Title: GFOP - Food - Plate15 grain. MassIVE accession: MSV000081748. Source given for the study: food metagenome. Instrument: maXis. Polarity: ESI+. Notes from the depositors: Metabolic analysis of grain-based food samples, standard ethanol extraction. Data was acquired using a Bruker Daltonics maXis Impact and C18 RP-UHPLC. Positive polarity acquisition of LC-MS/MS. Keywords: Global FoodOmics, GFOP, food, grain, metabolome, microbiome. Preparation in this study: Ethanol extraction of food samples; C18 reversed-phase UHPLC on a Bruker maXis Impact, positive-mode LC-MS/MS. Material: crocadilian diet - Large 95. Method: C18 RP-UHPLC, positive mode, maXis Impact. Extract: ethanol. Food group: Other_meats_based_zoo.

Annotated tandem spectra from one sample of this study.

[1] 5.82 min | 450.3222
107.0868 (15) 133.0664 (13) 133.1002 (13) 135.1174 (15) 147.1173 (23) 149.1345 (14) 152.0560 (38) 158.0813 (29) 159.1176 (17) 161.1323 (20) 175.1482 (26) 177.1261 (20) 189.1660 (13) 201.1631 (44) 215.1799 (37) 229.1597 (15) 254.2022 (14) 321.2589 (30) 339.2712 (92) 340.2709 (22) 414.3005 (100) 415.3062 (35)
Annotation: Glycoursodeoxycholic acid, CC(CCC(=O)NCC(=O)O)C1CCC2C3C(O)CC4CC(O)CCC4(C)C3CCC12C or a close isomer (C26H43NO5, [M+H]+). Class: Steroids and steroid derivatives. Confidence 0.99.
Peak formulas, by exact mass: 135.1174 = C10H15+; 147.1173 = C11H15+; 152.0560 = C4H10NO5+; 158.0813 = C7H12NO3+; 159.1176 = C12H15+; 161.1323 = C12H17+; 175.1482 = C13H19+; 201.1631 = C15H21+; 215.1799 = C16H23+; 229.1597 = C16H21O+; 254.2022 = C19H26+•; 321.2589 = C24H33+; 414.3005 = C26H40NO3+ (2 H2O lost)
Possible structures for C26H43NO5 [M+H]+ (probability): Glycoursodeoxycholic acid, CC(CCC(=O)NCC(=O)O)C1CCC2C3C(O)CC4CC(O)CCC4(C)C3CCC12C: 0.41; glycodeoxycholic acid, CC(CCC(=O)NCC(=O)O)C1CCC2C3CCC4CC(O)CCC4(C)C3CC(O)C12C: 0.03; none of these: 0.56

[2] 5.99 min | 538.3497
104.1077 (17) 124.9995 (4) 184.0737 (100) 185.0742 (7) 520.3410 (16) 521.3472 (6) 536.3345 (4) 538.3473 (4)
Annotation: Ion C26H53NO8P+, likely [M+H]+ of C26H52NO8P; structure open. Confidence 0.98.
Peak formulas, by exact mass: 104.1077 = C5H14NO+; 184.0737 = C5H15NO4P+; 520.3410 = C26H51NO7P+ (H2O lost); 538.3473 = precursor

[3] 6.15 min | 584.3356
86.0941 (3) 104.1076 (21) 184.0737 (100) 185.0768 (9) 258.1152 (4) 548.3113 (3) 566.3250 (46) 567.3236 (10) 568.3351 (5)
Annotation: Ion C30H51NO8P+, likely [M+H]+ of C30H50NO8P; structure open. Class: Glycerophospholipids. Confidence 0.95.
Peak formulas, by exact mass: 104.1076 = C5H14NO+; 184.0737 = C5H15NO4P+; 566.3250 = C30H49NO7P+ (H2O lost)

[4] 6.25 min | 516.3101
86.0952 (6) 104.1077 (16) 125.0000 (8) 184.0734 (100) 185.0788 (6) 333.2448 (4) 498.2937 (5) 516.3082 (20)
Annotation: [M+H]+ of LPC 18:4, C26H46NO7P (rule-based lipid annotation).
Peak formulas, by exact mass: 104.1077 = C5H14NO+; 125.0000 = C2H6O4P+; 184.0734 = C5H15NO4P+; 516.3082 = precursor

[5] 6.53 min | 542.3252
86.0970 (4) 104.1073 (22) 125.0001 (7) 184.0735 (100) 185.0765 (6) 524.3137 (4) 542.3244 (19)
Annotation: LPC 20:5, C28H48NO7P, [M+H]+; lysophosphatidylcholine by its class-specific fragments. The chain is known only by its carbons and double bonds.
Peak formulas, by exact mass: 104.1073 = C5H14NO+; 125.0001 = C2H6O4P+; 184.0735 = C5H15NO4P+; 542.3244 = precursor

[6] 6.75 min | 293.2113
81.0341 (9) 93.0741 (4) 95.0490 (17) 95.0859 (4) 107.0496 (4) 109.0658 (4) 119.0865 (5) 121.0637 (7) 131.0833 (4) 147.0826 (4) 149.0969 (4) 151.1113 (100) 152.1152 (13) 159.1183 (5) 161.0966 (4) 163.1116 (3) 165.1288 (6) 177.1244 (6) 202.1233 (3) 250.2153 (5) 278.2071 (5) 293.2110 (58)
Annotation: The ion is C18H29O3+. Confidence 1.00.
Peak formulas, by exact mass: 81.0341 = C5H5O+; 95.0490 = C6H7O+; 107.0496 = C7H7O+; 109.0658 = C7H9O+; 119.0865 = C9H11+; 151.1113 = C10H15O+; 293.2110 = precursor
Possible structures for C18H28O3 [M+H]+ (probability): CCCCCc1ccc(C=CCCCCCCC(=O)O)o1 (in silico): 0.12; none of these: 0.88

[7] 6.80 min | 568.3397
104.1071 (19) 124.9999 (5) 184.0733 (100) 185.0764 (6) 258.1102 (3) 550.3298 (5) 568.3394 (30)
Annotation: Level 3: LPC 22:6 | C30H50NO7P | [M+H]+.
Peak formulas, by exact mass: 104.1071 = C5H14NO+; 124.9999 = C2H6O4P+; 184.0733 = C5H15NO4P+; 550.3298 = C30H49NO6P+ (H2O lost); 568.3394 = precursor

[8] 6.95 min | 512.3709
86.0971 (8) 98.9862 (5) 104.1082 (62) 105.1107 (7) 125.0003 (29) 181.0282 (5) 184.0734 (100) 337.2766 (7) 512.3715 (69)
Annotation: Ion C25H55NO7P+, likely [M+H]+ of C25H54NO7P; structure open. Confidence 0.98.
Peak formulas, by exact mass: 86.0971 = C5H12N+; 125.0003 = C2H6O4P+; 184.0734 = C5H15NO4P+; 512.3715 = precursor
Possible structures for C25H54NO7P [M+H]+ (probability): 1-O-(2-methoxyhexadecyl)-glycerol-3-phosphocholine, CCCCCCCCCCCCCCC(COCC(O)COP(=O)([O-])OCC[N+](C)(C)C)OC: 0.47; none of these: 0.53

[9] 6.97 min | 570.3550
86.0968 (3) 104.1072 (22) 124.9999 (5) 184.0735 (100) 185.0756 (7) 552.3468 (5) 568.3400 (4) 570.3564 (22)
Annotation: lysophosphatidylcholine; LPC 22:5; C30H52NO7P; [M+H]+.
Peak formulas, by exact mass: 104.1072 = C5H14NO+; 124.9999 = C2H6O4P+; 184.0735 = C5H15NO4P+; 552.3468 = C30H51NO6P+ (H2O lost); 570.3564 = precursor

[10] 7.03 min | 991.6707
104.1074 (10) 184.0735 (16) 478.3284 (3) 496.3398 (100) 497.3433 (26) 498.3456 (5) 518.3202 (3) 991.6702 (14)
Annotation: The ion is C48H101N2O14P2+. Class: Glycerophospholipids. Confidence 0.98.
Peak formulas, by exact mass: 104.1074 = C5H14NO+; 184.0735 = C5H15NO4P+; 496.3398 = C24H51NO7P+; 991.6702 = precursor

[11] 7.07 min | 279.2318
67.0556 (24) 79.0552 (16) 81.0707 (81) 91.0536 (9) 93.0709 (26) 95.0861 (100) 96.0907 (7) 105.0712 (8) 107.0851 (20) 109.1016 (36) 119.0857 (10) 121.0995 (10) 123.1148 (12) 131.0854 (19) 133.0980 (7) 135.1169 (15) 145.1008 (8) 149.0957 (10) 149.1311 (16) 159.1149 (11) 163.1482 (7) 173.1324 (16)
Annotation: The ion is C18H31O2+. Confidence 1.00.
Peak formulas, by exact mass: 79.0552 = C6H7+; 81.0707 = C6H9+; 91.0536 = C7H7+; 93.0709 = C7H9+; 95.0861 = C7H11+; 107.0851 = C8H11+; 109.1016 = C8H13+; 119.0857 = C9H11+; 131.0854 = C10H11+; 135.1169 = C10H15+; 145.1008 = C11H13+; 149.0957 = C10H13O+; 163.1482 = C12H19+

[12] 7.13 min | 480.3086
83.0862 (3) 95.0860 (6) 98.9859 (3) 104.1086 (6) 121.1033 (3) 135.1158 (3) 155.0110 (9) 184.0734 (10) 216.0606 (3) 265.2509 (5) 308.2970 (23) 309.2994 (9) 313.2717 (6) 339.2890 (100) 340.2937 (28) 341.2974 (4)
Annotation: The ion is C23H47NO7P+. Class: Glycerophospholipids. Confidence 1.00.
Peak formulas, by exact mass: 95.0860 = C7H11+; 155.0110 = C3H8O5P+; 184.0734 = C5H15NO4P+; 308.2970 = C20H38NO+; 339.2890 = C21H39O3+

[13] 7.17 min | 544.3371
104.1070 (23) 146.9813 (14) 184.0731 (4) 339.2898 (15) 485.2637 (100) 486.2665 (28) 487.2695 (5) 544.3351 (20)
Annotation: Ion C26H52NNaO7P+, likely [M+Na]+ of C26H52NO7P; structure open. Confidence 0.99.
Peak formulas, by exact mass: 104.1070 = C5H14NO+; 146.9813 = C2H5NaO4P+; 339.2898 = C21H39O3+; 485.2637 = C23H43NaO7P+ (C3H9N lost); 544.3351 = precursor

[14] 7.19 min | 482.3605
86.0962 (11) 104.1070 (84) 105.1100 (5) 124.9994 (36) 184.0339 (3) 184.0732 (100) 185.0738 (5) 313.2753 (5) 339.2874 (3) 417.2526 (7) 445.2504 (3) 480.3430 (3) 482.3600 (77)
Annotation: LPC O-16:0, C24H52NO6P, [M+H]+ (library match).
Peak formulas, by exact mass: 86.0962 = C5H12N+; 104.1070 = C5H14NO+; 124.9994 = C2H6O4P+; 184.0732 = C5H15NO4P+; 482.3600 = precursor

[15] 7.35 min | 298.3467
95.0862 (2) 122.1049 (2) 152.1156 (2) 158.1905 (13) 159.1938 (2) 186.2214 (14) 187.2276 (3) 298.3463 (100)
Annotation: The ion is C20H44N+. Confidence 1.00.
Peak formulas, by exact mass: 158.1905 = C10H24N+; 186.2214 = C12H28N+; 298.3463 = precursor

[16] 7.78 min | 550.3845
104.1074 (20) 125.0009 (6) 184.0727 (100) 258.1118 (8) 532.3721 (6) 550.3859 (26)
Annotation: lysophosphatidylcholine; LPC 20:1; C28H56NO7P; [M+H]+.
Peak formulas, by exact mass: 104.1074 = C5H14NO+; 125.0009 = C2H6O4P+; 184.0727 = C5H15NO4P+; 550.3859 = precursor

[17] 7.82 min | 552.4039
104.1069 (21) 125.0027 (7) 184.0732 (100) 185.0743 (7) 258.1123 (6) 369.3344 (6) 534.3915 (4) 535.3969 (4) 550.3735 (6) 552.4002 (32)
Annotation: [M+H]+ of LPC 20:0, C28H58NO7P (rule-based lipid annotation).
Peak formulas, by exact mass: 104.1069 = C5H14NO+; 184.0732 = C5H15NO4P+; 552.4002 = precursor

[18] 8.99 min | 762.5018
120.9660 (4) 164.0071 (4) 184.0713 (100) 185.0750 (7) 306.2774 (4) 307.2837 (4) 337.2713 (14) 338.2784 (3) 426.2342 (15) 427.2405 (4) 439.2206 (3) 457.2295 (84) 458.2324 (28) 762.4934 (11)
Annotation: The ion is C41H74NNaO8P+. Class: Glycerophospholipids. Confidence 0.93.
Peak formulas, by exact mass: 306.2774 = C18H37NNaO+; 337.2713 = C19H38NaO3+

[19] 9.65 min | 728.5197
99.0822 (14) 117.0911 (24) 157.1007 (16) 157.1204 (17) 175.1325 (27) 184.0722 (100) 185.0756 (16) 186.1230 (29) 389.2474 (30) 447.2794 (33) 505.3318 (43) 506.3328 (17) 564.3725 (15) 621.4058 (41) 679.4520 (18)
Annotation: phosphatidylcholine; PC 32:3; C40H74NO8P; [M+H]+.
Peak formulas, by exact mass: 117.0911 = C6H13O2+; 157.1007 = C12H13+; 175.1325 = C9H19O3+; 184.0722 = C9H12O4+•; 505.3318 = C26H50O7P+

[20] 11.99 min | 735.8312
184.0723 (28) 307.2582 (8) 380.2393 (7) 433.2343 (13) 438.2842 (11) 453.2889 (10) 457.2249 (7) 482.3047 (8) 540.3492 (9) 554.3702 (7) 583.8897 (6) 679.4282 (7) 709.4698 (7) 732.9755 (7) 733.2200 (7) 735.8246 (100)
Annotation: Not annotated.

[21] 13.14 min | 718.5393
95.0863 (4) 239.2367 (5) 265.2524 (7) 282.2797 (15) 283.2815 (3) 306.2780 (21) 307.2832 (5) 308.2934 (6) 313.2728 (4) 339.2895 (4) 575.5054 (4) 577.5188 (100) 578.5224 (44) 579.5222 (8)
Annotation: Fragments are those of a phosphatidylethanolamine. Mass fits PE 34:1, C39H76NO8P, as [M+H]+. Only the total of carbons and double bonds is known.
Peak formulas, by exact mass: 239.2367 = C16H31O+; 265.2524 = C18H33O+; 282.2797 = C18H36NO+; 306.2780 = C20H36NO+; 313.2728 = C19H37O3+; 575.5054 = C37H67O4+; 577.5188 = C37H69O4+
